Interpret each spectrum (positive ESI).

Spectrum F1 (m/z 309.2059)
intense	81.070 [C6H9+], 95.086 [C7H11+], 107.086 [C8H11+], 109.102 [C8H13+], 119.086 [C9H11+], 121.101, 123.081, 123.117 [C9H15+], 137.096, 291.196 [C18H27O3+ (H2O lost)]
-> Composition C18H29O4+; not identified further. (p = 0.98). Retention 575 s.

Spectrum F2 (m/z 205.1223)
moderate	103.055 [C8H7+], 105.070 [C8H9+], 119.086 [C9H11+ (C4H6O2 lost)], 131.086 [C10H11+ (C3H6O2 lost)], 147.081 [C10H11O+ (C3H6O lost)], 187.112 [C13H15O+ (H2O lost)]
intense	131.049 [C9H7O+ (C4H10O lost)], 159.117 [C12H15+ (CH2O2 lost)], 177.055, 205.122 [C13H17O2+ precursor]
-> Composition C13H17O2+; not identified further. (p = 1.00). Retention 576 s.

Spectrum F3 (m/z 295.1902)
moderate	119.086 [C9H11+], 123.117 [C9H15+], 133.101, 149.133 [C11H17+]
intense	95.086 [C7H11+], 97.065 [C6H9O+], 107.086 [C8H11+], 109.102 [C8H13+], 121.101, 123.081
-> Composition C17H27O4+; not identified further. (p = 0.99). Retention 576 s.

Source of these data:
Source given for the study: environmental samples
MS platform: Q Exactive
Sample: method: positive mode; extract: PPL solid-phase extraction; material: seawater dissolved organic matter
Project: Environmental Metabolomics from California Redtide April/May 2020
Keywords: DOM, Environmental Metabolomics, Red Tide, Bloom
